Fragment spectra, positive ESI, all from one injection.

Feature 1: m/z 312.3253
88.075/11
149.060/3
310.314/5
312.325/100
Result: Ion formula C20H42NO+; adduct and structure open. Retention 9.4 min.
Candidates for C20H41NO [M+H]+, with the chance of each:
4-hexadecylmorpholine, CCCCCCCCCCCCCCCCN1CCOCC1, p=0.12
not listed, p=0.88
Peak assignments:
88.075 = C4H10NO+
312.325 = C20H42NO+ (precursor)

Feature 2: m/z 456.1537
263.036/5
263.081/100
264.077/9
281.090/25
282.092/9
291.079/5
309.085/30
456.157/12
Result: Likely formula C26H21N3O5 ([M+H]+, ion C26H22N3O5+). Retention 5.9 min.
Candidates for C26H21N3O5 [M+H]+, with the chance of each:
O=C(NC(Cc1ccccc1)C(=O)O)c1cc2c([nH]c3ccccc32)c(-c2ccc(CO)o2)n1 (in silico), p=0.21
not listed, p=0.79
Peak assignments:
263.081 = C16H11N2O2+
281.090 = C16H13N2O3+
309.085 = C17H13N2O4+
456.157 = C26H22N3O5+ (precursor)

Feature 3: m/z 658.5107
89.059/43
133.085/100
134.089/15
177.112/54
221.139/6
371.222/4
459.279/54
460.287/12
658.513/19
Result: Likely formula C33H68O11 ([M+NH4]+, ion C33H72NO11+). Retention 8.1 min.
Candidates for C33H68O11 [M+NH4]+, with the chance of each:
CCCCCCCCCCCC(C)OCCOCCOCCOCCOCCOCCOCCOCCOCCOCCO, p=0.13
C13-Alcohol-10-ethoxylate, CCCCCCCCCCCCCOCCOCCOCCOCCOCCOCCOCCOCCOCCOCCO, p=0.11
not listed, p=0.76
Peak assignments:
89.059 = C4H9O2+
133.085 = C6H13O3+
177.112 = C8H17O4+
459.279 = C20H43O11+
658.513 = C33H72NO11+ (precursor)

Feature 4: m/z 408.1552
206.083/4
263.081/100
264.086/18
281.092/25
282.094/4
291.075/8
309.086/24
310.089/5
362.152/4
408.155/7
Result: Likely formula C22H21N3O5 ([M+H]+, ion C22H22N3O5+). Retention 5.6 min.
Candidates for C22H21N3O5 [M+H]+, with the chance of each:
CC(C)C(NC(=O)c1cc2c([nH]c3ccccc32)c(-c2ccc(CO)o2)n1)C(=O)O (in silico), p=0.23
not listed, p=0.77
Peak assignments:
263.081 = C16H11N2O2+
281.092 = C19H11N3+•
291.075 = C17H11N2O3+
309.086 = C17H13N2O4+
408.155 = C22H22N3O5+ (precursor)

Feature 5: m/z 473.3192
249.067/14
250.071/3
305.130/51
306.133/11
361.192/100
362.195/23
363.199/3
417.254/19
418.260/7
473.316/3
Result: Likely formula C29H45O3P ([M+H]+, ion C29H46O3P+). Retention 9.8 min.
Candidates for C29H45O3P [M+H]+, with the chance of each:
CC(C)(C)c1ccc(OP(C)(=O)Oc2ccc(C(C)(C)C)cc2C(C)(C)C)c(C(C)(C)C)c1, p=0.25
bis(2,4-ditert-butylphenyl) methyl phosphite, COP(Oc1ccc(C(C)(C)C)cc1C(C)(C)C)Oc1ccc(C(C)(C)C)cc1C(C)(C)C, p=0.14
Cc1cc(C(C)(C)C)c(OP(O)Oc2ccc(C(C)(C)C)cc2C(C)(C)C)c(C(C)(C)C)c1, p=0.11
not listed, p=0.50
Peak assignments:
249.067 = C13H14O3P+
305.130 = C17H22O3P+
361.192 = C21H30O3P+
417.254 = C25H38O3P+
473.316 = C29H46O3P+ (precursor)

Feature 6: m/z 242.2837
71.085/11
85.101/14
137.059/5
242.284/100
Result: Ion formula C16H36N+; adduct and structure open. Likely class: Organonitrogen compounds. Retention 7.2 min.
Peak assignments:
71.085 = C5H11+
85.101 = C6H13+
242.284 = C16H36N+ (precursor)

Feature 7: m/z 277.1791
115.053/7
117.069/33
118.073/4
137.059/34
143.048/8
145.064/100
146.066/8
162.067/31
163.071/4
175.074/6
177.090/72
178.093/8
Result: Putatively 6-Gingerol (C17H26O4, [M+H-H2O]+): O(C)c1cc(CCC(=O)CC(O)CCCCC)ccc1O No standard was run, so an isomer is possible. Retention 5.8 min.
Peak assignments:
115.053 = C9H7+
117.069 = C9H9+
137.059 = C8H9O2+
143.048 = C10H7O+
145.064 = C10H9O+
162.067 = C10H10O2+•
175.074 = C11H11O2+
177.090 = C11H13O2+

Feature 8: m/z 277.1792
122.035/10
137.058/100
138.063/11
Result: Ion formula C17H25O3+; adduct and structure open. Retention 6.8 min.
Candidates, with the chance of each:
6-Gingerol, CCCCCC(O)CC(=O)CCc1ccc(O)c(OC)c1 as [M+H-H2O]+, p=0.30
shogaol, CCCCCC=CC(=O)CCc1ccc(O)c(OC)c1 as [M+H]+, p=0.25
not listed, p=0.45
Peak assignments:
122.035 = C7H6O2+•
137.058 = C8H9O2+

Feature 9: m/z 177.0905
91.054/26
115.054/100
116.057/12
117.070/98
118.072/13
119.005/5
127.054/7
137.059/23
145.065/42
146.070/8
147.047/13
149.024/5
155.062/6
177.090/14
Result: Ion formula C11H13O2+; adduct and structure open. May be an in-source fragment of scan 7. Retention 5.8 min.
Peak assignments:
91.054 = C7H7+
115.054 = C9H7+
117.070 = C9H9+
127.054 = C10H7+
137.059 = C8H9O2+
145.065 = C10H9O+
177.090 = C11H13O2+ (precursor)

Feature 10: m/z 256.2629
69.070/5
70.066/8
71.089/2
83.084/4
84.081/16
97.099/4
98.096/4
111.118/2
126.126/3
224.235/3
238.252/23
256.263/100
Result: Likely formula C16H33NO ([M+H]+, ion C16H34NO+). Retention 9.3 min.
Peak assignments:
69.070 = C5H9+
70.066 = C4H8N+
84.081 = C5H10N+
98.096 = C6H12N+
238.252 = C16H32N+
256.263 = C16H34NO+ (precursor)

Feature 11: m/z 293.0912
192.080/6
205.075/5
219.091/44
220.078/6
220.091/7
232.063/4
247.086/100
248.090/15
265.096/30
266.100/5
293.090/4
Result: Likely formula C17H12N2O3 ([M+H]+, ion C17H13N2O3+). Retention 5.3 min.
Candidates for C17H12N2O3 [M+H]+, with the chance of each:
Cc1ccc(-c2nc(C(=O)O)cc3c2[nH]c2ccccc23)o1 (in silico), p=0.17
O=C(O)Cc1c2ccccc2n2c1[nH]c(=O)c1ccccc12, p=0.06
not listed, p=0.77
Peak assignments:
192.080 = C14H10N+
205.075 = C14H9N2+
219.091 = C15H11N2+
247.086 = C16H11N2O+
265.096 = C16H13N2O2+
293.090 = C17H13N2O3+ (precursor)

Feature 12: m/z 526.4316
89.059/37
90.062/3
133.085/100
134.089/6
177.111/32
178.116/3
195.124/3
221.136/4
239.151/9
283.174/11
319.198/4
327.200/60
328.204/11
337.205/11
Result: Likely formula C27H56O8 ([M+NH4]+, ion C27H60NO8+). Likely class: Organooxygen compounds. Retention 8.1 min.
Candidates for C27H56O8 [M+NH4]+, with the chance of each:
CCCCCCCCCCCCCOCCOCCOCCOCCOCCOCCOCCO, p=0.19
CCCCCCCCCCCC(C)OCCOCCOCCOCCOCCOCCOCCO (in silico), p=0.10
not listed, p=0.71
Peak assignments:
283.174 = C12H27O7+
327.200 = C14H31O8+

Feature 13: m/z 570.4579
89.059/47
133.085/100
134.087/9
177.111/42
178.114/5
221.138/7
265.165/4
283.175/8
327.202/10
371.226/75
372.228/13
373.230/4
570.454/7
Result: Likely formula C29H60O9 ([M+NH4]+, ion C29H64NO9+). Retention 8.1 min.
Candidates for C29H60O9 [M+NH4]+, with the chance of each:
CCCCCCCCCCCC(C)OCCOCCOCCOCCOCCOCCOCCOCCO, p=0.26
CCCCCCCCCCCCCOCCOCCOCCOCCOCCOCCOCCOCCO, p=0.14
CCCCCCCCCCC(CC)OCCOCCOCCOCCOCCOCCOCCOCCO (in silico), p=0.04
CCCCCCC(CCCCCC)OCCOCCOCCOCCOCCOCCOCCOCCO (in silico), p=0.03
not listed, p=0.53
Peak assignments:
89.059 = C4H9O2+
133.085 = C6H13O3+
177.111 = C8H17O4+
221.138 = C10H21O5+
283.175 = C12H27O7+
371.226 = C16H35O9+
570.454 = C29H64NO9+ (precursor)

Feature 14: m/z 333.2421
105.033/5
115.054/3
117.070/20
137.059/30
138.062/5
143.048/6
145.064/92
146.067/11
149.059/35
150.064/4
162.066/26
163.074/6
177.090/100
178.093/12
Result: Ion formula C21H33O3+; adduct and structure open. Likely class: Phenols. Retention 7.3 min.
Peak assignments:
105.033 = C7H5O+
117.070 = C9H9+
137.059 = C8H9O2+
143.048 = C10H7O+
145.064 = C10H9O+
149.059 = C9H9O2+
162.066 = C10H10O2+•
163.074 = C10H11O2+
177.090 = C11H13O2+

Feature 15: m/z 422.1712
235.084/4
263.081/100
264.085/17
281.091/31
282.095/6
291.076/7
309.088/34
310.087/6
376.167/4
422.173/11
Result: Likely formula C23H23N3O5 ([M+H]+, ion C23H24N3O5+). Likely class: Harmala alkaloids. Retention 5.9 min.
Candidates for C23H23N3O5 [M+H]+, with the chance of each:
CC(C)CC(NC(=O)c1cc2c([nH]c3ccccc32)c(-c2ccc(CO)o2)n1)C(=O)O (in silico), p=0.11
CCC(C)C(NC(=O)c1cc2c([nH]c3ccccc32)c(-c2ccc(CO)o2)n1)C(=O)O (in silico), p=0.08
not listed, p=0.81
Peak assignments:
263.081 = C16H11N2O2+
281.091 = C16H13N2O3+
291.076 = C17H11N2O3+
422.173 = C23H24N3O5+ (precursor)

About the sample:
Source given for the study: food fermentation metagenome
MS platform: maXis
Preparation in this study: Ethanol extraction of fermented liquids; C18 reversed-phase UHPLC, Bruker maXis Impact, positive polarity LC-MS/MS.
Sample: material: Teriyaki_sauce; extract: ethanol; setting: food; method: C18 RP-UHPLC, positive mode, maXis Impact; food ontology: plant
Data set: GFOP - Food - Plate3 fermentedLQ
